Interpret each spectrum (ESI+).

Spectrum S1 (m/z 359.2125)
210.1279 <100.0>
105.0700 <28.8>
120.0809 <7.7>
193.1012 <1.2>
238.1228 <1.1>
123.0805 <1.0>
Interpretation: Likely formula C24H26N2O ([M+H]+, ion C24H27N2O+). (p = 1.00). Observed at 456 s.
Peak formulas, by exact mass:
210.1279 = C15H16N+
120.0809 = C8H10N+
105.0700 = C8H9+

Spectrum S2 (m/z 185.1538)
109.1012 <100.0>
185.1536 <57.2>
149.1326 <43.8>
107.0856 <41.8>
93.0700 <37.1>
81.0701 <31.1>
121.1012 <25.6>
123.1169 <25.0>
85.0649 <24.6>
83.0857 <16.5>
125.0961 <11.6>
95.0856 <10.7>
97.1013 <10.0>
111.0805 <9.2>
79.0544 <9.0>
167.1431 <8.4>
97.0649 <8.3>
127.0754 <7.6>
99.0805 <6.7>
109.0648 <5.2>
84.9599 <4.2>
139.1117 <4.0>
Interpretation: Likely formula C11H20O2 ([M+H]+, ion C11H21O2+). (p = 0.89). Observed at 458 s.
Peak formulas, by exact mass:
185.1536 = C11H21O2+ (precursor)
167.1431 = C11H19O+
149.1326 = C11H17+
139.1117 = C9H15O+
127.0754 = C7H11O2+
125.0961 = C8H13O+
123.1169 = C9H15+
111.0805 = C7H11O+
109.1012 = C8H13+
107.0856 = C8H11+
99.0805 = C6H11O+
97.1013 = C7H13+
97.0649 = C6H9O+
95.0856 = C7H11+
93.0700 = C7H9+
85.0649 = C5H9O+
83.0857 = C6H11+
81.0701 = C6H9+
79.0544 = C6H7+

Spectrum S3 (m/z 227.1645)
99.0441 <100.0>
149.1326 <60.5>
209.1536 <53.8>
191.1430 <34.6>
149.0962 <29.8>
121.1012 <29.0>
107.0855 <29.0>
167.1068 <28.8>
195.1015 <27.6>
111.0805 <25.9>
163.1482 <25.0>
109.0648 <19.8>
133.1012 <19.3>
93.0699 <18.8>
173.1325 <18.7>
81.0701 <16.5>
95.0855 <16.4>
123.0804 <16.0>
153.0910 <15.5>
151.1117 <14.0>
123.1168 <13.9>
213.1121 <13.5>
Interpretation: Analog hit: 7-methylidene-10-oxo-4-propan-2-ylundec-5-enoic acid | C=C(C=CC(CCC(=O)O)C(C)C)CCC(C)=O | [M+H]+ | delta -26.0157 | -C2H2. Likely C13H22O3, observed as [M+H]+. The scaffold is a hypothesis. Observed at 458 s.
Peak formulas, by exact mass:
209.1536 = C13H21O2+
191.1430 = C13H19O+
173.1325 = C13H17+
163.1482 = C12H19+
153.0910 = C9H13O2+
151.1117 = C10H15O+
149.1326 = C11H17+
149.0962 = C10H13O+
133.1012 = C10H13+
123.1168 = C9H15+
111.0805 = C7H11O+
109.0648 = C7H9O+
107.0855 = C8H11+
99.0441 = C5H7O2+
95.0855 = C7H11+
93.0699 = C7H9+
81.0701 = C6H9+

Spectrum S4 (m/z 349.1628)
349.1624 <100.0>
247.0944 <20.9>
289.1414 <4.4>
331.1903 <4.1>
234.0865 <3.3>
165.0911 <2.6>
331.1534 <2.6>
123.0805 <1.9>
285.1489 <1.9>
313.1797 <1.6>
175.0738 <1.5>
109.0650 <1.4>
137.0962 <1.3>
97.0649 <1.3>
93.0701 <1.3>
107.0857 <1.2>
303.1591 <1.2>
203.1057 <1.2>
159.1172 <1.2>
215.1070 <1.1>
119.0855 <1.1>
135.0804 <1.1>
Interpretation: The ion is C17H26NaO6+. (p = 0.90). Observed at 460 s.
Peak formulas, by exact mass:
349.1624 = C17H26NaO6+ (precursor)
289.1414 = C15H22NaO4+
247.0944 = C12H16NaO4+
234.0865 = C11H15NaO4+•
215.1070 = C14H15O2+
175.0738 = C9H12NaO2+
165.0911 = C10H13O2+
159.1172 = C12H15+
137.0962 = C9H13O+
135.0804 = C9H11O+
119.0855 = C9H11+
109.0650 = C7H9O+
107.0857 = C8H11+
97.0649 = C6H9O+
93.0701 = C7H9+

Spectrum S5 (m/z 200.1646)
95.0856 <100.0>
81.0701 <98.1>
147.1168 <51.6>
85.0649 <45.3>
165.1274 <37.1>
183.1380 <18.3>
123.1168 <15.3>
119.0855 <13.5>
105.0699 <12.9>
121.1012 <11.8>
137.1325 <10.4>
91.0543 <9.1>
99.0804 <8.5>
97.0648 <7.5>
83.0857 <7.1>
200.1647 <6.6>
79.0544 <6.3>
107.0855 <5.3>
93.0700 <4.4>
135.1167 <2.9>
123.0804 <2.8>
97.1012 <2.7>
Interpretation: The ion is C11H22NO2+. (p = 0.96). Observed at 462 s.
Peak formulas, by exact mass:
200.1647 = C11H22NO2+ (precursor)
183.1380 = C11H19O2+
165.1274 = C11H17O+
147.1168 = C11H15+
137.1325 = C10H17+
123.1168 = C9H15+
119.0855 = C9H11+
107.0855 = C8H11+
105.0699 = C8H9+
99.0804 = C6H11O+
97.0648 = C6H9O+
95.0856 = C7H11+
93.0700 = C7H9+
91.0543 = C7H7+
85.0649 = C5H9O+
83.0857 = C6H11+
81.0701 = C6H9+
79.0544 = C6H7+

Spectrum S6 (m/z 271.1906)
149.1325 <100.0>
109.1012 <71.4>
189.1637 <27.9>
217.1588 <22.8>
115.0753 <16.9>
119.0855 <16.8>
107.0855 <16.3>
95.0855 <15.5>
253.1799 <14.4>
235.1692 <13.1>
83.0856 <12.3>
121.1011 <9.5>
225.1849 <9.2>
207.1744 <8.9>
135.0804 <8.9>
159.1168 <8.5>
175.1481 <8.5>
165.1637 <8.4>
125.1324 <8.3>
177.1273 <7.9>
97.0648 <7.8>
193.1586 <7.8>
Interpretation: The ion is C15H27O4+. (p = 1.00). Observed at 462 s.
Peak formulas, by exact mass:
253.1799 = C15H25O3+
235.1692 = C15H23O2+
225.1849 = C14H25O2+
217.1588 = C15H21O+
207.1744 = C14H23O+
193.1586 = C13H21O+
189.1637 = C14H21+
177.1273 = C12H17O+
175.1481 = C13H19+
165.1637 = C12H21+
159.1168 = C12H15+
149.1325 = C11H17+
135.0804 = C9H11O+
125.1324 = C9H17+
119.0855 = C9H11+
115.0753 = C6H11O2+
109.1012 = C8H13+
107.0855 = C8H11+
97.0648 = C6H9O+
95.0855 = C7H11+
83.0856 = C6H11+

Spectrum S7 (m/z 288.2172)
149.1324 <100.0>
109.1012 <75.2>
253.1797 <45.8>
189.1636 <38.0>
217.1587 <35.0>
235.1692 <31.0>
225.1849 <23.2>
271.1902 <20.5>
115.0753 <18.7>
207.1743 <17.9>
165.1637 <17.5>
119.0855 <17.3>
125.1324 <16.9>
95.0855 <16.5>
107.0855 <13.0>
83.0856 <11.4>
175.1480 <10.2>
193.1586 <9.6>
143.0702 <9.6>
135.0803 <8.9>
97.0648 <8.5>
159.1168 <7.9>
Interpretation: The ion is C15H30NO4+. (p = 1.00). Observed at 462 s.
Peak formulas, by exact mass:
271.1902 = C15H27O4+
253.1797 = C15H25O3+
235.1692 = C15H23O2+
225.1849 = C14H25O2+
217.1587 = C15H21O+
207.1743 = C14H23O+
193.1586 = C13H21O+
189.1636 = C14H21+
175.1480 = C13H19+
165.1637 = C12H21+
159.1168 = C12H15+
149.1324 = C11H17+
143.0702 = C7H11O3+
135.0803 = C9H11O+
125.1324 = C9H17+
119.0855 = C9H11+
115.0753 = C6H11O2+
109.1012 = C8H13+
107.0855 = C8H11+
97.0648 = C6H9O+
95.0855 = C7H11+
83.0856 = C6H11+

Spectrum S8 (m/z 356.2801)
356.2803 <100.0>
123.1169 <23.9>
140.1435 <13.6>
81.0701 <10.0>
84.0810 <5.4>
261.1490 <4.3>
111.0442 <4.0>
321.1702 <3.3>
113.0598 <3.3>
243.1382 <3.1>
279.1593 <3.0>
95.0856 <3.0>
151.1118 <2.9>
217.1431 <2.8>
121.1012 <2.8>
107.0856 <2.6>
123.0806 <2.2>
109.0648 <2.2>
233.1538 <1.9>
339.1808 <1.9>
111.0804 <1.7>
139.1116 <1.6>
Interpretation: Likely formula C20H37NO4 ([M+H]+, ion C20H38NO4+). (p = 0.94). Observed at 463 s.
Peak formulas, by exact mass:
356.2803 = C20H38NO4+ (precursor)
217.1431 = C11H21O4+
151.1118 = C10H15O+
140.1435 = C9H18N+
139.1116 = C9H15O+
123.1169 = C9H15+
113.0598 = C6H9O2+
111.0804 = C7H11O+
111.0442 = C6H7O2+
109.0648 = C7H9O+
107.0856 = C8H11+
95.0856 = C7H11+
84.0810 = C5H10N+
81.0701 = C6H9+

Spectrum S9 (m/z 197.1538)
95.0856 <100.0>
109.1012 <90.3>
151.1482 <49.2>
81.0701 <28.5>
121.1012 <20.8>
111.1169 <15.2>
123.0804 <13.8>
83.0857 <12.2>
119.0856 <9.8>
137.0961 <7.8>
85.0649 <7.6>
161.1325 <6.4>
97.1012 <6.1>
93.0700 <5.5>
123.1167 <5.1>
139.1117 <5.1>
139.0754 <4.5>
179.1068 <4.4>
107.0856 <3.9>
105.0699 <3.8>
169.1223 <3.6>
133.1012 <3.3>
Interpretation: The ion is C12H21O2+. (p = 1.00). Observed at 470 s.
Peak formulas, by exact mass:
161.1325 = C12H17+
151.1482 = C11H19+
139.1117 = C9H15O+
139.0754 = C8H11O2+
137.0961 = C9H13O+
123.1167 = C9H15+
119.0856 = C9H11+
111.1169 = C8H15+
109.1012 = C8H13+
97.1012 = C7H13+
95.0856 = C7H11+
93.0700 = C7H9+
85.0649 = C5H9O+
83.0857 = C6H11+
81.0701 = C6H9+

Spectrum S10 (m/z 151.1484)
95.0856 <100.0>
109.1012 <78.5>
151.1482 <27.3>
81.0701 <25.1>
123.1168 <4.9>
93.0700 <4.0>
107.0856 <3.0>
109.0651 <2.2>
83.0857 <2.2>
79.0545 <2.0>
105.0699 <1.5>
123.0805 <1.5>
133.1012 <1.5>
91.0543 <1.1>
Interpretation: The ion is C11H19+. (p = 1.00). Observed at 470 s.
Peak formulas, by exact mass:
151.1482 = C11H19+ (precursor)
123.1168 = C9H15+
109.1012 = C8H13+
95.0856 = C7H11+
93.0700 = C7H9+
81.0701 = C6H9+

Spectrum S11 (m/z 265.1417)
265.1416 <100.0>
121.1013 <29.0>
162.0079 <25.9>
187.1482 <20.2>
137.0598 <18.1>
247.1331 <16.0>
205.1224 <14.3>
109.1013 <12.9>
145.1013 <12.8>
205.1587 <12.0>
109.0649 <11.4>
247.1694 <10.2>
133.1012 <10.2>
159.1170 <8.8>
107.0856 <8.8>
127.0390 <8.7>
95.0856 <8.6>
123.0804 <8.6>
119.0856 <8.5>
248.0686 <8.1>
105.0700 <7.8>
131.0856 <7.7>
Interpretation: The ion is C13H22NaO4+. Another ion of the same compound would help confirm this. (p = 0.94). Observed at 470 s.
Peak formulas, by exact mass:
265.1416 = C13H22NaO4+ (precursor)
205.1224 = C13H17O2+
159.1170 = C12H15+
145.1013 = C11H13+
137.0598 = C8H9O2+
133.1012 = C10H13+
131.0856 = C10H11+
127.0390 = C6H7O3+
119.0856 = C9H11+
109.1013 = C8H13+
109.0649 = C7H9O+
107.0856 = C8H11+
105.0700 = C8H9+
95.0856 = C7H11+

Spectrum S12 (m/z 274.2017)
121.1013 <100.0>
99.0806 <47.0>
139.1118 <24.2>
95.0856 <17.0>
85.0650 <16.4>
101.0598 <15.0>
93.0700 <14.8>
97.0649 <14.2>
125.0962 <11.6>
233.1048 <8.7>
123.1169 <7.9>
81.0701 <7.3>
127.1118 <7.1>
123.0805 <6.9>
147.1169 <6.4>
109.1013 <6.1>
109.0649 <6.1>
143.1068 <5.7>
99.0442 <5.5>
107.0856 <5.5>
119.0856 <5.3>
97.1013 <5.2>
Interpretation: The ion is C14H28NO4+. (p = 0.98). Observed at 473 s.
Peak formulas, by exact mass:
147.1169 = C11H15+
143.1068 = C8H15O2+
139.1118 = C9H15O+
127.1118 = C8H15O+
125.0962 = C8H13O+
123.1169 = C9H15+
119.0856 = C9H11+
109.1013 = C8H13+
109.0649 = C7H9O+
107.0856 = C8H11+
101.0598 = C5H9O2+
99.0806 = C6H11O+
99.0442 = C5H7O2+
97.1013 = C7H13+
97.0649 = C6H9O+
95.0856 = C7H11+
93.0700 = C7H9+
85.0650 = C5H9O+
81.0701 = C6H9+

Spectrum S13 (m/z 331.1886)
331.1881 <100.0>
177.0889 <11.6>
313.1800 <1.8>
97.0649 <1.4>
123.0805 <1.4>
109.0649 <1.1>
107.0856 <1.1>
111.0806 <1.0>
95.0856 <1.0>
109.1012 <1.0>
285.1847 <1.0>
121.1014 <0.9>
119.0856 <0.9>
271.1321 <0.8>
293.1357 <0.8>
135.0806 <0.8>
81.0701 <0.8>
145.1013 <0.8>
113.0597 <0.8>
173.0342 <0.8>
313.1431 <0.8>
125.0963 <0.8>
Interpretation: The ion is C18H28NaO4+. Another ion of the same compound would help confirm this. (p = 0.97). Observed at 474 s.
Peak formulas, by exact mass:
331.1881 = C18H28NaO4+ (precursor)
177.0889 = C9H14NaO2+
145.1013 = C11H13+
135.0806 = C9H11O+
125.0963 = C8H13O+
119.0856 = C9H11+
113.0597 = C6H9O2+
111.0806 = C7H11O+
109.1012 = C8H13+
109.0649 = C7H9O+
107.0856 = C8H11+
97.0649 = C6H9O+
95.0856 = C7H11+
81.0701 = C6H9+

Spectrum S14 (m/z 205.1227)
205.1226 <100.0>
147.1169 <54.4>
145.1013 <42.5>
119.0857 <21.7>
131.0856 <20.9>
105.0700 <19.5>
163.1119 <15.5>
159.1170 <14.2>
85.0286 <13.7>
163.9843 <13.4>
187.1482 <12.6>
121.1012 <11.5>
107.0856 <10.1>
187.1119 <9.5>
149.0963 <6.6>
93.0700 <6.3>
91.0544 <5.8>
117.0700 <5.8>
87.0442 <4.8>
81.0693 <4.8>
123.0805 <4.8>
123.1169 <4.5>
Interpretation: The ion is C13H17O2+. (p = 0.98). Observed at 475 s.
Peak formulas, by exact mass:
205.1226 = C13H17O2+ (precursor)
187.1119 = C13H15O+
163.1119 = C11H15O+
159.1170 = C12H15+
149.0963 = C10H13O+
147.1169 = C11H15+
145.1013 = C11H13+
131.0856 = C10H11+
123.1169 = C9H15+
119.0857 = C9H11+
117.0700 = C9H9+
107.0856 = C8H11+
105.0700 = C8H9+
93.0700 = C7H9+
91.0544 = C7H7+
87.0442 = C4H7O2+
85.0286 = C4H5O2+
81.0693 = C6H9+

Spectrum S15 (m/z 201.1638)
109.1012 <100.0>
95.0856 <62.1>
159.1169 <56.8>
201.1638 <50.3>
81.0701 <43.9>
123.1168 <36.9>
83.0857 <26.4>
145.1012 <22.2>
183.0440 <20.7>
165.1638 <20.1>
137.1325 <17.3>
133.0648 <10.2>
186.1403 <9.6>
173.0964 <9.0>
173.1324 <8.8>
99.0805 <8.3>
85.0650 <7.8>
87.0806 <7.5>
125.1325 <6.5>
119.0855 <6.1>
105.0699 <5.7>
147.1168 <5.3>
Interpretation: The ion is C15H21+. (p = 1.00). Observed at 486 s.
Peak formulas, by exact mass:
201.1638 = C15H21+ (precursor)
173.1324 = C13H17+
159.1169 = C12H15+
147.1168 = C11H15+
145.1012 = C11H13+
137.1325 = C10H17+
125.1325 = C9H17+
123.1168 = C9H15+
119.0855 = C9H11+
109.1012 = C8H13+
105.0699 = C8H9+
95.0856 = C7H11+
83.0857 = C6H11+
81.0701 = C6H9+

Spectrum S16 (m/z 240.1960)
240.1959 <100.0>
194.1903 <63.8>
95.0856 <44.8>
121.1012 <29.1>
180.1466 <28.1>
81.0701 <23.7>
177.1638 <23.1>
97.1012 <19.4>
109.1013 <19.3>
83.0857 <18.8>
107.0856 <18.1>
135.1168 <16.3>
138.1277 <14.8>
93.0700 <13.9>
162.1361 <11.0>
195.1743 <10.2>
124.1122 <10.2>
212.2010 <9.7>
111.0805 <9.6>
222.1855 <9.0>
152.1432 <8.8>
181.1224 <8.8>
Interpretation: The ion is C14H26NO2+. (p = 0.97). Observed at 487 s.
Peak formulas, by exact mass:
240.1959 = C14H26NO2+ (precursor)
222.1855 = C14H24NO+
212.2010 = C13H26NO+
195.1743 = C13H23O+
194.1903 = C13H24N+
181.1224 = C11H17O2+
177.1638 = C13H21+
152.1432 = C10H18N+
138.1277 = C9H16N+
135.1168 = C10H15+
124.1122 = C8H14N+
111.0805 = C7H11O+
109.1013 = C8H13+
107.0856 = C8H11+
97.1012 = C7H13+
95.0856 = C7H11+
93.0700 = C7H9+
83.0857 = C6H11+
81.0701 = C6H9+

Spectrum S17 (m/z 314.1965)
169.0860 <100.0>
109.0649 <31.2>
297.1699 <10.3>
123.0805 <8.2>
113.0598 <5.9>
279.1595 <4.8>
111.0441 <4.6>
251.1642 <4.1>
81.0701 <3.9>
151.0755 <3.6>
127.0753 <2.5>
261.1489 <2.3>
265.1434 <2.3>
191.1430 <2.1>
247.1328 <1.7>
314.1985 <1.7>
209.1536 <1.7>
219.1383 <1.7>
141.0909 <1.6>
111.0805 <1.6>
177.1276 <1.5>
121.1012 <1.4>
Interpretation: Likely formula C16H24O5 ([M+NH4]+, ion C16H28NO5+). (p = 0.99). Observed at 489 s.
Peak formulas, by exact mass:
314.1985 = C16H28NO5+ (precursor)
297.1699 = C16H25O5+
279.1595 = C16H23O4+
251.1642 = C15H23O3+
169.0860 = C9H13O3+
113.0598 = C6H9O2+
111.0441 = C6H7O2+
109.0649 = C7H9O+

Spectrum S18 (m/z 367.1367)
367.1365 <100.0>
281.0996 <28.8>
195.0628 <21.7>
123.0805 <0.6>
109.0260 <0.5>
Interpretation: The ion is C16H24NaO8+. (p = 0.97). Observed at 490 s.
Peak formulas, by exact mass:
367.1365 = C16H24NaO8+ (precursor)
281.0996 = C12H18NaO6+
195.0628 = C8H12NaO4+

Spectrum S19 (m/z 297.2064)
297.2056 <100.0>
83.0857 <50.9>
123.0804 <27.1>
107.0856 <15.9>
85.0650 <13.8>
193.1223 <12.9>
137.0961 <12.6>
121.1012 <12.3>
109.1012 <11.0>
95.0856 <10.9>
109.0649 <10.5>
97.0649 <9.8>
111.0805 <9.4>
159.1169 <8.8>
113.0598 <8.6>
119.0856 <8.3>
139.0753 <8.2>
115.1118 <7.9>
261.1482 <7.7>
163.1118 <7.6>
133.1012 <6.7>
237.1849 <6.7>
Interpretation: The ion is C17H29O4+. (p = 0.99). Observed at 493 s.
Peak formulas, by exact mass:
297.2056 = C17H29O4+ (precursor)
237.1849 = C15H25O2+
193.1223 = C12H17O2+
163.1118 = C11H15O+
159.1169 = C12H15+
139.0753 = C8H11O2+
137.0961 = C9H13O+
133.1012 = C10H13+
119.0856 = C9H11+
115.1118 = C7H15O+
113.0598 = C6H9O2+
111.0805 = C7H11O+
109.1012 = C8H13+
109.0649 = C7H9O+
107.0856 = C8H11+
97.0649 = C6H9O+
95.0856 = C7H11+
85.0650 = C5H9O+
83.0857 = C6H11+

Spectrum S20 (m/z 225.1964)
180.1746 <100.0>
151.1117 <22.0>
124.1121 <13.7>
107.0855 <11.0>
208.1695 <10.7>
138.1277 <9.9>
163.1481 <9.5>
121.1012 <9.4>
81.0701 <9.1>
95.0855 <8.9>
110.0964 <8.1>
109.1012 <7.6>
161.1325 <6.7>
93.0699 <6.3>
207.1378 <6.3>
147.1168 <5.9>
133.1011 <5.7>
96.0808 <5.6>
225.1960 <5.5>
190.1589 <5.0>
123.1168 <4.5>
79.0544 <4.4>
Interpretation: The ion is C13H25N2O+. (p = 0.98). Observed at 495 s.
Peak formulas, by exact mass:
225.1960 = C13H25N2O+ (precursor)
208.1695 = C13H22NO+
190.1589 = C13H20N+
180.1746 = C12H22N+
163.1481 = C12H19+
161.1325 = C12H17+
151.1117 = C10H15O+
147.1168 = C11H15+
138.1277 = C9H16N+
133.1011 = C10H13+
124.1121 = C8H14N+
123.1168 = C9H15+
110.0964 = C7H12N+
109.1012 = C8H13+
107.0855 = C8H11+
96.0808 = C6H10N+
95.0855 = C7H11+
93.0699 = C7H9+
81.0701 = C6H9+
79.0544 = C6H7+

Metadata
Source given for the study: environmental samples
Acquired on: Q Exactive
Preparation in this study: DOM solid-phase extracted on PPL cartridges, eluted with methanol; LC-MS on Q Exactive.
Sample: material: seawater dissolved organic matter (PPL extract); setting: water depth 2 m; extract: PPL solid-phase extraction, methanol
Title: DOM - Patagonia Fjord
Tags: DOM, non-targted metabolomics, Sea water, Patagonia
